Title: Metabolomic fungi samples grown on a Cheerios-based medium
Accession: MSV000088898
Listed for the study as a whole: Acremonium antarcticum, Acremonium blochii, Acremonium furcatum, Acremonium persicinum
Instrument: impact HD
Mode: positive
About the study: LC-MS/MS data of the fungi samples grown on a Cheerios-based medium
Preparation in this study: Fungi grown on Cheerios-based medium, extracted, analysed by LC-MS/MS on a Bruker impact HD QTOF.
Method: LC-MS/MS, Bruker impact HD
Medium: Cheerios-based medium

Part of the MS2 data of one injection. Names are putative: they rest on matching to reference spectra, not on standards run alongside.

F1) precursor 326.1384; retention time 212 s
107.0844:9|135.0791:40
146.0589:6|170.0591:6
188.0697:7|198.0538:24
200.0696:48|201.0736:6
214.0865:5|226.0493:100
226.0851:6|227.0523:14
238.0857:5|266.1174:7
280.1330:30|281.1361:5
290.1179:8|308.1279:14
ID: Ion formula C19H20NO4+; adduct and structure open. Estimated probability 1.00.
Assigned peaks: 238.0857 C15H12NO2+ loss of C4H8O2; 226.0851 C14H12NO2+ loss of C5H8O2; 226.0493 C13H8NO3+ loss of C6H12O; 200.0696 C12H10NO2+ loss of C7H10O2; 198.0538 C12H8NO2+ loss of C7H12O2; 188.0697 C11H10NO2+ loss of C8H10O2; 170.0591 C11H8NO+ loss of C8H12O3; 146.0589 C9H8NO+ loss of C10H12O3; 135.0791 C9H11O+ loss of C10H9NO3; 107.0844 C8H11+
Ranked candidates for C19H19NO4 [M+H]+: CC=C1COC(O)C2(C)c3c([nH]cc(-c4ccccc4)c3=O)OC12 (15%); other (85%)

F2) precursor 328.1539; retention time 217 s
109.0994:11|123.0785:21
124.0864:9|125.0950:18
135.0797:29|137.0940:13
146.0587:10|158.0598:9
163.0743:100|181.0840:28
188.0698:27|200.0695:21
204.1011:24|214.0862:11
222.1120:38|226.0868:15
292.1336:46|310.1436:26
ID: Likely formula C19H21NO4 ([M+H]+, ion C19H22NO4+). Estimated probability 0.97.
Assigned peaks: 204.1011 C12H14NO2+ loss of C7H8O2; 200.0695 C12H10NO2+ loss of C7H12O2; 188.0698 C11H10NO2+ loss of C8H12O2; 181.0840 C10H13O3+ loss of C9H9NO; 163.0743 C10H11O2+ loss of C9H11NO2; 158.0598 C10H8NO+ loss of C9H14O3; 146.0587 C9H8NO+ loss of C10H14O3; 137.0940 C9H13O+ loss of C10H9NO3; 135.0797 C9H11O+ loss of C10H11NO3; 125.0950 C8H13O+; 123.0785 C8H11O+; 109.0994 C8H13+
Ranked candidates for C19H21NO4 [M+H]+: Citridone C, CC1=C(C)C(=O)C(C)(C2=C(O)C(C(O)c3ccccc3)NC2=O)C1 (26%); Citridone I, CC=C(C)C(O)C1(C)c2c(c(-c3ccccc3)c[nH]c2=O)OC1O (4%); Citridone H, CC=C(C)C1Oc2[nH]cc(-c3ccccc3)c(=O)c2C(O)C1(C)O (4%); other (66%)

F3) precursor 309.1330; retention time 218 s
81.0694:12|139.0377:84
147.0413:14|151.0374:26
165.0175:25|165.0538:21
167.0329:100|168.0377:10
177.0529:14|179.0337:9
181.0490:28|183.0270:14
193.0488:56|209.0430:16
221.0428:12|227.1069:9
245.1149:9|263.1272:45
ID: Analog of curvularin (CC1CCCCCC(=O)c2c(O)cc(O)cc2CC(=O)O1); mass difference +15.9949, +O. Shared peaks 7, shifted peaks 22. Formula C16H20O6, [M+H]+. The link is tentative.
Assigned peaks: 245.1149 C15H17O3+ loss of CH2O2 + H2O; 221.0428 C11H9O5+ loss of C5H12O; 209.0430 C10H9O5+ loss of C6H12O; 193.0488 C10H9O4+ loss of C6H12O2; 183.0270 C8H7O5+ loss of C8H14O; 181.0490 C9H9O4+ loss of C7H12O2; 177.0529 C10H9O3+ loss of C6H12O3; 167.0329 C8H7O4+ loss of C8H14O2; 165.0538 C9H9O3+ loss of C7H12O3; 151.0374 C8H7O3+ loss of C8H14O3; 139.0377 C7H7O3+ loss of C9H14O3; 81.0694 C6H9+

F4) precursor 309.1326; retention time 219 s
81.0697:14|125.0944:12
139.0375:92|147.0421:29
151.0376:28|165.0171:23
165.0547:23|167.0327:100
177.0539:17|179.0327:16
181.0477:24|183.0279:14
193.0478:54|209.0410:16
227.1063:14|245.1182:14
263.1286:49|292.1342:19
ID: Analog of curvularin (CC1CCCCCC(=O)c2c(O)cc(O)cc2CC(=O)O1); mass difference +15.9949, +O. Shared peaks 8, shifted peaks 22. Formula C16H20O6, [M+H]+. The link is tentative.
Assigned peaks: 193.0478 C10H9O4+ loss of C6H12O2; 183.0279 C8H7O5+ loss of C8H14O; 181.0477 C9H9O4+ loss of C7H12O2; 179.0327 C9H7O4+ loss of C7H14O2; 177.0539 C10H9O3+ loss of C6H12O3; 167.0327 C8H7O4+ loss of C8H14O2; 151.0376 C8H7O3+ loss of C8H14O3; 147.0421 C9H7O2+ loss of C7H14O4; 139.0375 C7H7O3+ loss of C9H14O3; 125.0944 C8H13O+ loss of C8H8O5; 81.0697 C6H9+

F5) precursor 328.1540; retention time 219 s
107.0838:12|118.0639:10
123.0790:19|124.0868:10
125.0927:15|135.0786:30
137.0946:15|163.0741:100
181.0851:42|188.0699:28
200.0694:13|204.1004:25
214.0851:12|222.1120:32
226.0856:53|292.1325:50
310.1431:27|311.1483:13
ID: Likely formula C19H21NO4 ([M+H]+, ion C19H22NO4+). Estimated probability 0.97.
Assigned peaks: 226.0856 C14H12NO2+ loss of C5H10O2; 214.0851 C13H12NO2+ loss of C6H10O2; 204.1004 C12H14NO2+ loss of C7H8O2; 200.0694 C12H10NO2+ loss of C7H12O2; 188.0699 C11H10NO2+ loss of C8H12O2; 181.0851 C10H13O3+ loss of C9H9NO; 163.0741 C10H11O2+ loss of C9H11NO2; 137.0946 C9H13O+ loss of C10H9NO3; 135.0786 C9H11O+ loss of C10H11NO3; 123.0790 C8H11O+; 118.0639 C8H8N+; 107.0838 C8H11+
Ranked candidates for C19H21NO4 [M+H]+: Citridone C, CC1=C(C)C(=O)C(C)(C2=C(O)C(C(O)c3ccccc3)NC2=O)C1 (26%); Citridone I, CC=C(C)C(O)C1(C)c2c(c(-c3ccccc3)c[nH]c2=O)OC1O (4%); Citridone H, CC=C(C)C1Oc2[nH]cc(-c3ccccc3)c(=O)c2C(O)C1(C)O (4%); other (66%)

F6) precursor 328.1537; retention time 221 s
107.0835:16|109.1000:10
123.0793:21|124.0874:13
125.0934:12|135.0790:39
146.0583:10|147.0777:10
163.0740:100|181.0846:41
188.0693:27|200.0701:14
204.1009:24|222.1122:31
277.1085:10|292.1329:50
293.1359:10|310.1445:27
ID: Likely formula C19H21NO4 ([M+H]+, ion C19H22NO4+). Estimated probability 0.97.
Assigned peaks: 277.1085 C18H15NO2+•; 204.1009 C12H14NO2+ loss of C7H8O2; 200.0701 C12H10NO2+ loss of C7H12O2; 188.0693 C11H10NO2+ loss of C8H12O2; 181.0846 C10H13O3+ loss of C9H9NO; 163.0740 C10H11O2+ loss of C9H11NO2; 146.0583 C9H8NO+ loss of C10H14O3; 135.0790 C9H11O+ loss of C10H11NO3; 123.0793 C8H11O+; 109.1000 C8H13+
Ranked candidates for C19H21NO4 [M+H]+: Citridone C, CC1=C(C)C(=O)C(C)(C2=C(O)C(C(O)c3ccccc3)NC2=O)C1 (26%); Citridone I, CC=C(C)C(O)C1(C)c2c(c(-c3ccccc3)c[nH]c2=O)OC1O (4%); Citridone H, CC=C(C)C1Oc2[nH]cc(-c3ccccc3)c(=O)c2C(O)C1(C)O (4%); other (66%)

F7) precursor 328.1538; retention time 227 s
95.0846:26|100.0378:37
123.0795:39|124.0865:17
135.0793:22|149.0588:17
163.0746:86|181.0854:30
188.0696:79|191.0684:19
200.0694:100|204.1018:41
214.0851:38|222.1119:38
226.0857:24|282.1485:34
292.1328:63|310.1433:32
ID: Likely formula C19H21NO4 ([M+H]+, ion C19H22NO4+). Estimated probability 0.96.
Assigned peaks: 226.0857 C14H12NO2+ loss of C5H10O2; 222.1119 C12H16NO3+ loss of C7H6O; 214.0851 C13H12NO2+ loss of C6H10O2; 200.0694 C12H10NO2+ loss of C7H12O2; 191.0684 C11H11O3+ loss of C8H11NO; 188.0696 C11H10NO2+ loss of C8H12O2; 181.0854 C10H13O3+ loss of C9H9NO; 163.0746 C10H11O2+ loss of C9H11NO2; 149.0588 C9H9O2+ loss of C10H13NO2; 135.0793 C9H11O+ loss of C10H11NO3; 123.0795 C8H11O+; 100.0378 C4H6NO2+; 95.0846 C7H11+
Ranked candidates for C19H21NO4 [M+H]+: Citridone C, CC1=C(C)C(=O)C(C)(C2=C(O)C(C(O)c3ccccc3)NC2=O)C1 (26%); Citridone I, CC=C(C)C(O)C1(C)c2c(c(-c3ccccc3)c[nH]c2=O)OC1O (4%); Citridone H, CC=C(C)C1Oc2[nH]cc(-c3ccccc3)c(=O)c2C(O)C1(C)O (4%); other (66%)

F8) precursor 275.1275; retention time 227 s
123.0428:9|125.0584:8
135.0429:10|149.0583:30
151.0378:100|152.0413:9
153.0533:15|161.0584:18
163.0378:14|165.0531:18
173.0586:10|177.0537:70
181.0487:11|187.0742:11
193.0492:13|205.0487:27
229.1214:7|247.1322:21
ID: Ion formula C16H19O4+; adduct and structure open. Estimated probability 1.00.
Assigned peaks: 247.1322 C15H19O3+ loss of CO; 229.1214 C15H17O2+ loss of CH2O2; 205.0487 C11H9O4+ loss of C5H10; 187.0742 C12H11O2+ loss of C4H8O2; 181.0487 C9H9O4+ loss of C7H10; 177.0537 C10H9O3+ loss of C6H10O; 173.0586 C11H9O2+ loss of C5H10O2; 165.0531 C9H9O3+ loss of C7H10O; 163.0378 C9H7O3+ loss of C7H12O; 161.0584 C10H9O2+ loss of C6H10O2; 153.0533 C8H9O3+ loss of C8H10O; 151.0378 C8H7O3+ loss of C8H12O; 149.0583 C9H9O2+ loss of C7H10O2; 135.0429 C8H7O2+ loss of C8H12O2; 125.0584 C7H9O2+ loss of C9H10O2

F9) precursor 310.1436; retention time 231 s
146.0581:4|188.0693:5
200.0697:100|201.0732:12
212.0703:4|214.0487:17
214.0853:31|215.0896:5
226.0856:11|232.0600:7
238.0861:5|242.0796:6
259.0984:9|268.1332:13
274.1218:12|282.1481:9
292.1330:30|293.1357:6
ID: Likely formula C19H19NO3 ([M+H]+, ion C19H20NO3+). Estimated probability 0.99.
Assigned peaks: 282.1481 C18H20NO2+ loss of CO; 274.1218 C19H16NO+ loss of 2 H2O; 242.0796 C14H12NO3+ loss of C5H8; 226.0856 C14H12NO2+ loss of C5H8O; 214.0853 C13H12NO2+ loss of C6H8O; 214.0487 C12H8NO3+ loss of C7H12; 200.0697 C12H10NO2+ loss of C7H10O; 188.0693 C11H10NO2+ loss of C8H10O; 146.0581 C9H8NO+ loss of C10H12O2

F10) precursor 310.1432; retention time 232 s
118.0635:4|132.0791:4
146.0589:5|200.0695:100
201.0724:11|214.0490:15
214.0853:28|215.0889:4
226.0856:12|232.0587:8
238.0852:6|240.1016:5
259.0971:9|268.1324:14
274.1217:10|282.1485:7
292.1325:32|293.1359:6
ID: Likely formula C19H19NO3 ([M+H]+, ion C19H20NO3+). Likely class: Pyridines and derivatives. Estimated probability 0.99.
Assigned peaks: 292.1325 C19H18NO2+ loss of H2O; 274.1217 C19H16NO+ loss of 2 H2O; 268.1324 C17H18NO2+ loss of C2H2O; 238.0852 C15H12NO2+ loss of C4H8O; 226.0856 C14H12NO2+ loss of C5H8O; 214.0853 C13H12NO2+ loss of C6H8O; 214.0490 C12H8NO3+ loss of C7H12; 200.0695 C12H10NO2+ loss of C7H10O; 146.0589 C9H8NO+ loss of C10H12O2; 132.0791 C9H10N+ loss of C10H10O3

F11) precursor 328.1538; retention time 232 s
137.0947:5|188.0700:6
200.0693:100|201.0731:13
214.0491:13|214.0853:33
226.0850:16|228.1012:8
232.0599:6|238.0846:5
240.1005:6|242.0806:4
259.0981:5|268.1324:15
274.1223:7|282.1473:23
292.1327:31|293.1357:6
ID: Likely formula C19H21NO4 ([M+H]+, ion C19H22NO4+). Likely class: Pyridines and derivatives. Estimated probability 0.98.
Assigned peaks: 282.1473 C18H20NO2+ loss of CH2O2; 268.1324 C17H18NO2+ loss of C2H4O2; 240.1005 C15H14NO2+ loss of C4H8O2; 238.0846 C15H12NO2+ loss of C4H10O2; 232.0599 C12H10NO4+ loss of C7H12; 228.1012 C14H14NO2+ loss of C5H8O2; 226.0850 C14H12NO2+ loss of C5H10O2; 214.0853 C13H12NO2+ loss of C6H10O2; 214.0491 C12H8NO3+ loss of C7H14O; 200.0693 C12H10NO2+ loss of C7H12O2; 188.0700 C11H10NO2+ loss of C8H12O2; 137.0947 C9H13O+ loss of C10H9NO3
Ranked candidates for C19H21NO4 [M+H]+: CC(=CC1(C)c2c(O)ncc(-c3ccccc3)c2OC1O)C(C)O (15%); Citridone H, CC=C(C)C1Oc2[nH]cc(-c3ccccc3)c(=O)c2C(O)C1(C)O (9%); CC(=CCO)C1Oc2[nH]cc(-c3ccccc3)c(=O)c2C1(C)CO (6%); Citridone I, CC=C(C)C(O)C1(C)c2c(c(-c3ccccc3)c[nH]c2=O)OC1O (5%); other (65%)

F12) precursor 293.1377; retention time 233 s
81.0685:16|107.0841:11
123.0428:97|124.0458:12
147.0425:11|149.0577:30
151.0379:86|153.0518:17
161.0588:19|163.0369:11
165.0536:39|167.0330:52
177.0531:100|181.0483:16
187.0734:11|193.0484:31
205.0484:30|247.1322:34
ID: [M+H]+, C16H20O5, CC1CCCCCC(=O)c2c(O)cc(O)cc2CC(=O)O1, curvularin [level 2]. (Macrolides and analogues).
Assigned peaks: 247.1322 C15H19O3+ loss of CH2O2; 205.0484 C11H9O4+ loss of C5H12O; 193.0484 C10H9O4+ loss of C6H12O; 187.0734 C12H11O2+ loss of C4H10O3; 181.0483 C9H9O4+ loss of C7H12O; 177.0531 C10H9O3+ loss of C6H12O2; 167.0330 C8H7O4+ loss of C8H14O; 165.0536 C9H9O3+ loss of C7H12O2; 163.0369 C9H7O3+ loss of C7H14O2; 161.0588 C10H9O2+ loss of C6H12O3; 151.0379 C8H7O3+ loss of C8H14O2; 149.0577 C9H9O2+ loss of C7H12O3; 147.0425 C9H7O2+ loss of C7H14O3; 107.0841 C8H11+ loss of C8H10O5; 81.0685 C6H9+

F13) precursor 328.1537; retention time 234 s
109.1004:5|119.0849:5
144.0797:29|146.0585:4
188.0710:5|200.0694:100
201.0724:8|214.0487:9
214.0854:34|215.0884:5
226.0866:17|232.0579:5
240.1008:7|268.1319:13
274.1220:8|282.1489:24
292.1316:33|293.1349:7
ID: Likely formula C19H21NO4 ([M+H]+, ion C19H22NO4+). Likely class: Pyridines and derivatives. Estimated probability 0.96.
Assigned peaks: 292.1316 C19H18NO2+ loss of 2 H2O; 274.1220 C19H16NO+ loss of 3 H2O; 268.1319 C17H18NO2+ loss of C2H4O2; 240.1008 C15H14NO2+ loss of C4H8O2; 232.0579 C12H10NO4+ loss of C7H12; 214.0854 C13H12NO2+ loss of C6H10O2; 214.0487 C12H8NO3+ loss of C7H14O; 200.0694 C12H10NO2+ loss of C7H12O2; 146.0585 C9H8NO+ loss of C10H14O3; 144.0797 C10H10N+ loss of C9H12O4; 119.0849 C9H11+; 109.1004 C8H13+
Ranked candidates for C19H21NO4 [M+H]+: CC(=CC1(C)c2c(O)ncc(-c3ccccc3)c2OC1O)C(C)O (15%); Citridone H, CC=C(C)C1Oc2[nH]cc(-c3ccccc3)c(=O)c2C(O)C1(C)O (9%); CC(=CCO)C1Oc2[nH]cc(-c3ccccc3)c(=O)c2C1(C)CO (6%); Citridone I, CC=C(C)C(O)C1(C)c2c(c(-c3ccccc3)c[nH]c2=O)OC1O (5%); other (65%)

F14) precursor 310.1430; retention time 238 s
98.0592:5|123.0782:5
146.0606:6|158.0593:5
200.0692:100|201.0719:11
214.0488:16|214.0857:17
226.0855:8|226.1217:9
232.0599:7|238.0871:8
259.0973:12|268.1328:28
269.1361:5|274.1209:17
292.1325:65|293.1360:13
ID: Likely formula C19H19NO3 ([M+H]+, ion C19H20NO3+). Likely class: Pyridines and derivatives. Estimated probability 0.93.
Assigned peaks: 274.1209 C19H16NO+ loss of 2 H2O; 259.0973 C18H13NO+•; 226.1217 C15H16NO+ loss of C4H4O2; 226.0855 C14H12NO2+ loss of C5H8O; 214.0857 C13H12NO2+ loss of C6H8O; 214.0488 C12H8NO3+ loss of C7H12; 200.0692 C12H10NO2+ loss of C7H10O; 158.0593 C10H8NO+ loss of C9H12O2; 98.0592 C5H8NO+

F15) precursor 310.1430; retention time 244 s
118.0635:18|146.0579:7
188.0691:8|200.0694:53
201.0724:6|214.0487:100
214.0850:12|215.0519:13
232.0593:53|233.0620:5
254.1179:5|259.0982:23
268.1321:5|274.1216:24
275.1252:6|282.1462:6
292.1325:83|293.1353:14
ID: Likely formula C19H19NO3 ([M+H]+, ion C19H20NO3+). Estimated probability 0.98.
Assigned peaks: 292.1325 C19H18NO2+ loss of H2O; 282.1462 C18H20NO2+ loss of CO; 274.1216 C19H16NO+ loss of 2 H2O; 268.1321 C17H18NO2+ loss of C2H2O; 259.0982 C18H13NO+•; 214.0850 C13H12NO2+ loss of C6H8O; 214.0487 C12H8NO3+ loss of C7H12; 200.0694 C12H10NO2+ loss of C7H10O; 188.0691 C11H10NO2+ loss of C8H10O; 118.0635 C8H8N+ loss of C11H12O3

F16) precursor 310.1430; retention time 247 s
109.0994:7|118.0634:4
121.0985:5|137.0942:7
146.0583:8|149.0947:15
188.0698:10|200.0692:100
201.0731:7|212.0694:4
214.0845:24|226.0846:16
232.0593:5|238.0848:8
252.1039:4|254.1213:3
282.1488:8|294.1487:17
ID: Likely formula C19H19NO3 ([M+H]+, ion C19H20NO3+). Estimated probability 0.72.
Assigned peaks: 238.0848 C15H12NO2+ loss of C4H8O; 226.0846 C14H12NO2+ loss of C5H8O; 214.0845 C13H12NO2+ loss of C6H8O; 212.0694 C13H10NO2+ loss of C6H10O; 200.0692 C12H10NO2+ loss of C7H10O; 188.0698 C11H10NO2+ loss of C8H10O; 149.0947 C10H13O+ loss of C9H7NO2; 146.0583 C9H8NO+ loss of C10H12O2; 137.0942 C9H13O+ loss of C10H7NO2; 109.0994 C8H13+
Ranked candidates for C19H19NO3 [M+H]+: CJ-15, CC=C(C)C1Oc2ncc(-c3ccccc3)c(O)c2C1(C)C=O (30%); CC(Nc1ccc2oc(=O)ccc2c1)=C1C(=O)CC2C1C2(C)C (26%); other (44%)

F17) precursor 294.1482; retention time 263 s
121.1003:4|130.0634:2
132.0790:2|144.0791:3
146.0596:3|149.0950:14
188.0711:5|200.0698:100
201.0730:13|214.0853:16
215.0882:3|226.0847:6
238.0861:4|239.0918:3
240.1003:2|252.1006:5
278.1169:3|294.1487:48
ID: Ion formula C19H20NO2+; adduct and structure open. Likely class: Pyridines and derivatives. Estimated probability 1.00.
Assigned peaks: 294.1487 C19H20NO2+ precursor; 252.1006 C16H14NO2+ loss of C3H6; 226.0847 C14H12NO2+ loss of C5H8; 214.0853 C13H12NO2+ loss of C6H8; 200.0698 C12H10NO2+ loss of C7H10; 149.0950 C10H13O+ loss of C9H7NO

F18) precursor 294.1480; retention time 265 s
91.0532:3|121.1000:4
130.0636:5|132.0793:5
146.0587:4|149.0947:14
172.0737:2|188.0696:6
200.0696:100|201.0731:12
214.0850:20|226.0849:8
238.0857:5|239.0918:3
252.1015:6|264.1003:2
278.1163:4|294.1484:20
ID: Likely formula C19H19NO2 ([M+H]+, ion C19H20NO2+). Likely class: Pyridines and derivatives. Estimated probability 0.98.
Assigned peaks: 294.1484 C19H20NO2+ precursor; 226.0849 C14H12NO2+ loss of C5H8; 214.0850 C13H12NO2+ loss of C6H8; 200.0696 C12H10NO2+ loss of C7H10; 188.0696 C11H10NO2+ loss of C8H10; 149.0947 C10H13O+ loss of C9H7NO; 132.0793 C9H10N+ loss of C10H10O2; 130.0636 C9H8N+ loss of C10H12O2; 121.1000 C9H13+ loss of C10H7NO2
Ranked candidates for C19H19NO2 [M+H]+: Citridone A, CC1=CC2(C)Oc3c(-c4ccccc4)c[nH]c(=O)c3C2C1C (13%); tersone E, CC1=CC2(C)Oc3ncc(-c4ccccc4)c(O)c3C2C1C (7%); other (80%)

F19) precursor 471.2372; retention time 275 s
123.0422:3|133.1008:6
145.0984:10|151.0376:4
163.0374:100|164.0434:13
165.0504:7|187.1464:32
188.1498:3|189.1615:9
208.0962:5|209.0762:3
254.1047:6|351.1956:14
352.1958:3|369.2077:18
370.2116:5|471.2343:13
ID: Ion formula C27H35O7+; adduct and structure open. Estimated probability 0.99.
Assigned peaks: 471.2343 C27H35O7+ precursor; 189.1615 C14H21+; 187.1464 C14H19+; 163.0374 C9H7O3+; 133.1008 C10H13+

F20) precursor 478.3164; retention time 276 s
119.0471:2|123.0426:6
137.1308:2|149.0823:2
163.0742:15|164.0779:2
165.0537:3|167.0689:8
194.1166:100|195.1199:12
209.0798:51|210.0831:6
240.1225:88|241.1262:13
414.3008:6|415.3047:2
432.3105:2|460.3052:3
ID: Likely formula C27H43NO6 ([M+H]+, ion C27H44NO6+). Likely class: Macrolide lactams. Estimated probability 1.00.
Assigned peaks: 209.0798 C11H13O4+; 194.1166 C11H16NO2+; 167.0689 C9H11O3+; 163.0742 C10H11O2+
Ranked candidates for C27H43NO6 [M+H]+: CCCC(O)CC1CCC(C)CCCCC(=O)N(C)C(Cc2ccc(OCCO)cc2)C(=O)O1 (49%); other (51%)
